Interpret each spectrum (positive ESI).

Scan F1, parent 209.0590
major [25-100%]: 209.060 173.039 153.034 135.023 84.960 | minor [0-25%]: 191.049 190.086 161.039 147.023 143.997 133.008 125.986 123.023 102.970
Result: The ion is C14H9O2+. May be an in-source fragment. (p = 0.93). RT = 244 s

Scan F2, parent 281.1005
major [25-100%]: 239.091 [C12H15O5+ (C2H2O lost)] 221.081 [C12H13O4+ (C2H4O2 lost)] 179.070 [C10H11O3+] | minor [0-25%]: 217.050 203.070 [C12H11O3+ (C2H6O3 lost)] 195.101 [C11H15O3+ (C3H2O3 lost)] 193.086 135.080 [C9H11O+]
Result: C14H17O6+; most likely C14H16O6 as [M+H]+. No structure assigned. (p = 0.86). RT = 245 s

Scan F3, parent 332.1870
major [25-100%]: 255.159 [C14H23O4+ (C2H7NS lost)] 237.148 [C14H21O3+ (C2H9NOS lost)] 219.138 [C14H19O2+] 209.153 [C13H21O2+] 201.127 [C14H17O+] 191.143 [C13H19O+] 173.132 [C13H17+] | minor [0-25%]: 183.117 [C14H15+] 159.117 [C12H15+] 149.132 [C11H17+] 135.080 [C9H11O+] 121.065 [C8H9O+] 95.085 [C7H11+] 81.070 [C6H9+]
Result: The ion is C16H30NO4S+. (p = 0.90). RT = 246 s

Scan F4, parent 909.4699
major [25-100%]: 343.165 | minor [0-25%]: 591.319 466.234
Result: No annotation. RT = 248 s

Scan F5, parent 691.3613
major [25-100%]: 316.150 [C13H22N3O6+] 303.169 [C17H23N2O3+] 298.139 [C13H20N3O5+] 235.107 [C12H15N2O3+] 229.118 [C10H17N2O4+] 207.112 [C11H15N2O2+] 201.124 [C9H17N2O3+] 183.113 [C9H15N2O2+] 120.081 [C8H10N+] 116.071 [C5H10NO2+] 86.096 [C5H12N+] | minor [0-25%]: 233.165 [C14H21N2O+] 229.155 [C11H21N2O3+] 155.118 [C8H15N2O+]
Result: C33H51N6O10+; most likely C33H50N6O10 as [M+H]+. No structure assigned. Class: Polypeptides. (p = 0.95). RT = 249 s

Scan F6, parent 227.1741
major [25-100%]: 227.175 [C12H23N2O2+ (precursor)] 199.180 [C11H23N2O+ (CO lost)] 154.159 [C10H20N+ (C2H3NO2 lost)] 86.096 [C5H12N+] | minor [0-25%]: 191.107 182.154 [C11H20NO+ (CH3NO lost)] 114.091 [C6H12NO+]
Result: C12H23N2O2+; most likely C12H22N2O2 as [M+H]+. No structure assigned. Class: Carboxylic acids and derivatives. (p = 0.97). RT = 250 s.
Candidates for C12H22N2O2 [M+H]+, with the chance of each: Cyclo(L-leucyl-leucyl), CC(C)CC1NC(=O)C(CC(C)C)NC1=O, p=51%; Cyclo-(Leu-Ile), CCC(C)C1N=C(O)C(CC(C)C)N=C1O, p=4%; something else, p=45%

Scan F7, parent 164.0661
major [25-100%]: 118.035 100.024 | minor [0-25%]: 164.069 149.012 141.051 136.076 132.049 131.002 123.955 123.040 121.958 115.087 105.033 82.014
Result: Not annotated. RT = 252 s

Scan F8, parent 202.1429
major [25-100%]: 161.029 132.102 [C6H14NO2+ (C4H6O lost)] 86.096 [C5H12N+] | minor [0-25%]: 156.138 [C9H18NO+ (CH2O2 lost)] 133.035 118.086 72.081 [C4H10N+] 71.049 [C4H7O+]
Result: C10H20NO3+; most likely C10H19NO3 as [M+H]+. No structure assigned. (p = 0.96). RT = 254 s

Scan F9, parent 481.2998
major [25-100%]: 481.301 [C24H41N4O6+ (precursor)] 241.129 [C10H17N4O3+] 170.092 [C7H12N3O2+] | minor [0-25%]: 463.291 [C24H39N4O5+ (H2O lost)] 437.312 [C23H41N4O4+ (CO2 lost)] 224.103 [C10H14N3O3+] 206.092 [C10H12N3O2+] 197.140 [C9H17N4O+] 180.113 [C9H14N3O+] 162.102 [C9H12N3+] 153.066 [C7H9N2O2+] 126.103 [C6H12N3+] 124.087 [C6H10N3+] 109.076 [C6H9N2+]
Result: C24H41N4O6+; most likely C24H40N4O6 as [M+H]+. No structure assigned. (p = 0.99). RT = 254 s.
Candidates for C24H40N4O6 [M+H]+, with the chance of each: Cn1cncc1CC(NC(=O)CCNC(=O)CCCCCCCCCCCCC(=O)O)C(=O)O (in silico), p=25%; something else, p=75%

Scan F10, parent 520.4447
major [25-100%]: 520.447 [C31H58N3O3+ (precursor)] 503.420 [C31H55N2O3+ (NH3 lost)] | minor [0-25%]: 502.440 485.410 [C31H53N2O2+ (H2O + NH3 lost)] 449.374 [C27H49N2O3+ (C4H9N lost)] 432.347 [C27H46NO3+ (C4H12N2 lost)] 431.362 [C27H47N2O2+ (C4H11NO lost)] 414.336 413.352 396.326 124.076 [C7H10NO+] 72.081 [C4H10N+]
Result: The ion is C31H58N3O3+. Class: Steroids and steroid derivatives. (p = 1.00). RT = 256 s

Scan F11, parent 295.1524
major [25-100%]: 295.150 235.133 [C14H19O3+ (C2H4O2 lost)] | minor [0-25%]: 277.142 [C16H21O4+ (H2O lost)] 233.117 [C14H17O3+ (C2H6O2 lost)] 217.122 [C14H17O2+ (C2H6O3 lost)] 212.975 175.112 149.096 [C10H13O+] 145.101 124.076 121.101 120.080 109.101 81.070
Result: C16H23O5+; most likely C16H22O5 as [M+H]+. No structure assigned. (p = 0.79). RT = 259 s.
Candidates for C16H22O5 [M+H]+, with the chance of each: CC(=O)OC1(C)CCC2C(C)C(=O)OC2C2=C(C)OCC21, p=9%; CC(=O)OC1C(O)CC2=CC(O)=C(C(C)=O)CC2(C)C1C, p=7%; something else, p=84%

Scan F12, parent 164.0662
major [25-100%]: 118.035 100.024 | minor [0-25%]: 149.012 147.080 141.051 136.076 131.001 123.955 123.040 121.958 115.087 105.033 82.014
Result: No confident match or formula. RT = 259 s

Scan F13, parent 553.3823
major [25-100%]: 499.352 [C30H47N2O4+ (3 H2O lost)] 481.342 [C30H45N2O3+ (H8O4 lost)] 145.097 [C6H13N2O2+] | minor [0-25%]: 553.384 [C30H53N2O7+ (precursor)] 535.373 [C30H51N2O6+ (H2O lost)] 517.363 [C30H49N2O5+ (2 H2O lost)] 464.316 [C30H42NO3+ (H11NO4 lost)] 436.320 435.336 [C29H43N2O+] 337.252 319.241 227.140 163.107 [C6H15N2O3+] 128.071 [C6H10NO2+]
Result: C30H53N2O7+; most likely C30H52N2O7 as [M+H]+. No structure assigned. (p = 0.91). RT = 260 s.
Candidates for C30H52N2O7 [M+H]+, with the chance of each: CC(CCC(=O)NC(CCC(O)CN)C(=O)O)C1CCC2C3C(O)CC4CC(O)CCC4(C)C3CC(O)C12C (in silico), p=15%; CC(CCC(=O)NC(CC(O)CCN)C(=O)O)C1CCC2C3C(O)CC4CC(O)CCC4(C)C3CC(O)C12C (in silico), p=3%; CC(CCC(=O)NC(C(=O)O)C(O)CCCN)C1CCC2C3C(O)CC4CC(O)CCC4(C)C3CC(O)C12C (in silico), p=3%; something else, p=79%

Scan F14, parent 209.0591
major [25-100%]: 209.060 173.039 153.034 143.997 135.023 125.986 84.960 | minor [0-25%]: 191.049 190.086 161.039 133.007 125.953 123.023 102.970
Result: No confident match or formula. RT = 260 s

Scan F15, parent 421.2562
major [25-100%]: 385.237 [C24H33O4+ (2 H2O lost)] 367.226 [C24H31O3+ (3 H2O lost)] 357.242 [C23H33O3+ (CH2O2 + H2O lost)] 349.216 [C24H29O2+ (H8O4 lost)] 339.231 [C23H31O2+ (CH6O4 lost)] 296.143 213.163 [C16H21+] | minor [0-25%]: 295.138 271.143 171.138 [C10H19O2+] 145.101 [C11H13+] 107.086 [C8H11+] 95.085 [C7H11+] 81.070 [C6H9+]
Result: The ion is C24H37O6+. (p = 0.98). RT = 261 s

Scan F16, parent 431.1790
major [25-100%]: 431.177 [C22H27N2O7+ (precursor)] 413.170 [C22H25N2O6+ (H2O lost)] 371.160 [C20H23N2O5+ (C2H4O2 lost)] 353.149 [C20H21N2O4+ (C2H6O3 lost)] 308.113 [C15H18NO6+] 266.102 [C13H16NO5+] 248.092 [C13H14NO4+] 166.086 [C9H12NO2+] | minor [0-25%]: 385.175 [C21H25N2O5+ (CH2O2 lost)] 367.164 [C18H25NO7+•] 325.153 [C16H23NO6+•] 290.103 [C15H16NO5+] 220.096 [C12H14NO3+] 206.081 [C11H12NO3+]
Result: The ion is C22H27N2O7+. (p = 0.99). RT = 261 s

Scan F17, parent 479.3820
major [25-100%]: 479.383 [C28H51N2O4+ (precursor)] 461.373 [C28H49N2O3+ (H2O lost)] 443.362 [C28H47N2O2+ (2 H2O lost)] 425.352 [C28H45N2O+ (3 H2O lost)] | minor [0-25%]: 426.336 [C28H44NO2+ (2 H2O + NH3 lost)] 408.325 [C28H42NO+ (H9NO3 lost)] 337.251 319.242 128.107 [C7H14NO+] 89.107 [C4H13N2+] 72.081 [C4H10N+] 70.065
Result: Level 3: C28H50N2O4 | [M+H]+ | Putrescine-CA or isomer | CC(CCC(=O)NCCCCN)C1CCC2C3C(O)CC4CC(O)CCC4(C)C3CC(O)C12C. RT = 262 s

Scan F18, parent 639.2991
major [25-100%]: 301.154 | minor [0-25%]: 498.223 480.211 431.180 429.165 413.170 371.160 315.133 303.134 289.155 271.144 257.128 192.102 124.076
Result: No confident match or formula. RT = 262 s

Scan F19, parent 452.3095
major [25-100%]: 452.311 [C24H42N3O5+ (precursor)] 406.306 [C23H40N3O3+ (CH2O2 lost)] 156.077 [C6H10N3O2+] | minor [0-25%]: 434.300 [C24H40N3O4+ (H2O lost)] 408.322 [C23H42N3O3+ (CO2 lost)] 388.296 [C23H38N3O2+ (CH2O2 + H2O lost)] 329.130 328.124 125.096 [C8H13O+] 124.076 [C7H10NO+] 112.087 [C5H10N3+] 110.071 [C5H8N3+] 109.101 [C8H13+] 97.101 [C7H13+]
Result: C24H42N3O5+; most likely C24H41N3O5 as [M+H]+. No structure assigned. (p = 0.91). RT = 262 s.
Candidates for C24H41N3O5 [M+H]+, with the chance of each: O=C(O)CCCCCCCCCCCCCCCCC(=O)NC(Cc1cnc[nH]1)C(=O)O (in silico), p=12%; O=C(CCCCCCCC1OC1CCCCCCCCO)NC(Cc1cnc[nH]1)C(=O)O (in silico), p=4%; something else, p=84%

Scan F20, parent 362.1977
major [25-100%]: 126.022 [C2H8NO3S+] | minor [0-25%]: 219.174 [C15H23O+] 201.164 163.148 159.117 151.112 [C10H15O+] 145.101 123.117 [C9H15+] 121.101 [C9H13+] 109.101 [C8H13+] 107.085 [C8H11+] 95.085 [C7H11+] 93.070 [C7H9+] 81.070 [C6H9+]
Result: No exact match. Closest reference: FA 14:1 amide of taurine ([M+H]+ 334.2047), shifted by +27.9949 (+CO). Likely C17H31NO5S, observed as [M+H]+. The scaffold is a hypothesis. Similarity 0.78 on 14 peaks. RT = 264 s

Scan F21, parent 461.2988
major [25-100%]: 415.295 [C25H39N2O3+ (CH2O2 lost)] 84.081 [C5H10N+] | minor [0-25%]: 461.303 [C26H41N2O5+ (precursor)] 443.289 [C26H39N2O4+ (H2O lost)] 397.284 [C25H37N2O2+ (CH2O2 + H2O lost)] 377.146 369.290 [C24H37N2O+ (C2H4O4 lost)] 286.215 [C19H28NO+] 267.170 [C14H23N2O3+] 180.102 121.101 [C9H13+]
Result: Formula only (level 4): C26H40N2O5, [M+H]+. RT = 266 s

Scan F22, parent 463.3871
major [25-100%]: 445.378 [C28H49N2O2+ (H2O lost)] 427.368 [C28H47N2O+ (2 H2O lost)] 410.341 [C28H44NO+ (2 H2O + NH3 lost)] | minor [0-25%]: 463.388 [C28H51N2O3+ (precursor)] 428.351 [C28H46NO2+ (H2O + NH3 lost)] 339.268 89.107 [C4H13N2+] 72.081 [C4H10N+] 70.065
Result: C28H51N2O3+; most likely C28H50N2O3 as [M+H]+. No structure assigned. (p = 0.98). RT = 267 s

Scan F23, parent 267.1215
major [25-100%]: 211.060 [C10H11O5+ (C4H8 lost)] 207.101 [C12H15O3+ (C2H4O2 lost)] 193.049 [C10H9O4+ (C4H10O lost)] 165.055 [C9H9O3+] | minor [0-25%]: 267.122 [C14H19O5+ (precursor)] 249.112 221.117 [C13H17O3+ (CH2O2 lost)] 203.106 [C13H15O2+ (CH2O2 + H2O lost)] 189.091 [C12H13O2+ (C2H6O3 lost)] 165.127 153.055 [C8H9O3+]
Result: C14H19O5+; most likely C14H18O5 as [M+H]+. No structure assigned. (p = 0.83). RT = 268 s

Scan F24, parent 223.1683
major [25-100%]: 223.169 [C14H23O2+ (precursor)] 205.159 [C14H21O+ (H2O lost)] 149.132 [C11H17+ (C3H6O2 lost)] 137.096 [C9H13O+ (C5H10O lost)] 125.096 [C8H13O+ (C6H10O lost)] 109.101 [C8H13+] 107.085 [C8H11+] 95.085 [C7H11+] 71.049 [C4H7O+] | minor [0-25%]: 187.148 [C14H19+ (2 H2O lost)] 177.164 [C13H21+ (CH2O2 lost)] 141.958 141.921 135.117 [C10H15+ (C4H8O2 lost)]
Result: The ion is C14H23O2+. (p = 1.00). RT = 268 s

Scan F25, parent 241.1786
major [25-100%]: 223.169 [C14H23O2+ (H2O lost)] 205.159 [C14H21O+ (2 H2O lost)] 137.096 [C9H13O+] 125.096 [C8H13O+] 71.049 [C4H7O+] | minor [0-25%]: 187.148 [C14H19+ (3 H2O lost)] 177.164 [C13H21+ (CH2O2 + H2O lost)] 163.112 [C11H15O+ (C3H10O2 lost)] 135.117 [C10H15+] 133.101 109.101 [C8H13+] 107.086 [C8H11+] 99.081 [C6H11O+] 95.086 [C7H11+]
Result: C14H25O3+; most likely C14H24O3 as [M+H]+. No structure assigned. (p = 0.75). RT = 269 s

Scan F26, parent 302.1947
major [25-100%]: 284.185 [C15H26NO4+ (H2O lost)] 266.175 [C15H24NO3+ (2 H2O lost)] 231.159 [C12H23O4+ (C3H5NO lost)] 224.164 [C13H22NO2+ (C2H6O3 lost)] 212.164 [C12H22NO2+ (C3H6O3 lost)] 180.102 90.055 [C3H8NO2+] | minor [0-25%]: 242.175 [C13H24NO3+ (C2H4O2 lost)] 213.148 [C12H21O3+ (C3H7NO2 lost)] 195.138 [C12H19O2+] 167.143 [C11H19O+] 149.132 [C11H17+] 124.076 [C7H10NO+] 72.044 [C3H6NO+]
Result: C15H28NO5+; most likely C15H27NO5 as [M+H]+. No structure assigned. (p = 1.00). RT = 269 s.
Candidates for C15H27NO5 [M+H]+, with the chance of each: O=C(O)CCCCCCCCCCC(=O)NCCC(=O)O (in silico), p=19%; 12-(1-carboxyethylamino)-12-oxododecanoic acid, CC(NC(=O)CCCCCCCCCCC(=O)O)C(=O)O (in silico), p=3%; something else, p=78%

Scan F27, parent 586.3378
major [25-100%]: 532.309 [C30H46NO5S+ (3 H2O lost)] 253.195 [C19H25+] 246.979 122.027 [C3H8NO2S+] | minor [0-25%]: 443.259 375.268 [C27H35O+] 349.287 281.227 [C21H29+] 276.090 [C11H18NO5S+] 228.969 227.179 [C17H23+] 213.163 [C16H21+] 155.070 [C8H11O3+] 88.039 [C3H6NO2+]
Result: C30H52NO8S+; most likely C30H51NO8S as [M+H]+. No structure assigned. (p = 0.94). RT = 269 s

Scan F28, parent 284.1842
major [25-100%]: 231.159 [C12H23O4+ (C3H3N lost)] 224.164 [C13H22NO2+ (C2H4O2 lost)] 149.132 [C11H17+] | minor [0-25%]: 284.188 [C15H26NO4+ (precursor)] 266.175 [C15H24NO3+ (H2O lost)] 212.165 [C12H22NO2+ (C3H4O2 lost)] 167.144 [C11H19O+] 121.958 107.085 [C8H11+] 95.085 [C7H11+] 83.086 [C6H11+] 82.073 81.070 [C6H9+] 72.044 [C3H6NO+]
Result: The ion is C15H26NO4+. (p = 0.99) May be an in-source fragment of F26. RT = 270 s

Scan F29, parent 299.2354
major [25-100%]: 299.237 [C21H31O+ (precursor)] 281.226 [C21H29+ (H2O lost)] 159.117 [C12H15+] 157.101 [C12H13+] 145.101 [C11H13+] 95.085 [C7H11+] 81.070 [C6H9+] | minor [0-25%]: 185.132 [C14H17+] 173.132 [C13H17+] 161.132 [C12H17+] 147.117 [C11H15+] 135.117 [C10H15+] 133.101 [C10H13+] 107.085 [C8H11+]
Result: The ion is C21H31O+. (p = 1.00). RT = 270 s.
Candidates for C21H32O2 [M+H-H2O]+, with the chance of each: 5beta-pregnan-3,20-dione, CC(=O)C1CCC2C3CCC4CC(=O)CCC4(C)C3CCC12C, p=13%; CC(=O)C1CCC2C3CC=C4CCCCC4(C)C3C(O)CC12C, p=7%; CC(=O)C1CCC2C3CCC4CC=CCC4(C)C3CC(O)C12C (in silico), p=3%; something else, p=77%

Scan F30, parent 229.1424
major [25-100%]: 229.143 [C12H21O4+ (precursor)] 155.107 [C9H15O2+ (C3H6O2 lost)] 137.096 [C9H13O+ (C3H8O3 lost)] 119.085 [C9H11+] 109.101 [C8H13+] 95.085 [C7H11+] | minor [0-25%]: 209.060 188.000 164.984 113.060 [C6H9O2+] 93.070 [C7H9+] 85.028 [C4H5O2+] 67.054 [C5H7+] 57.034 [C3H5O+]
Result: C12H21O4+; most likely C12H20O4 as [M+H]+. No structure assigned. (p = 0.94). RT = 270 s

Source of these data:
Sample origin: Panthera leo
MS platform: Q Exactive
Study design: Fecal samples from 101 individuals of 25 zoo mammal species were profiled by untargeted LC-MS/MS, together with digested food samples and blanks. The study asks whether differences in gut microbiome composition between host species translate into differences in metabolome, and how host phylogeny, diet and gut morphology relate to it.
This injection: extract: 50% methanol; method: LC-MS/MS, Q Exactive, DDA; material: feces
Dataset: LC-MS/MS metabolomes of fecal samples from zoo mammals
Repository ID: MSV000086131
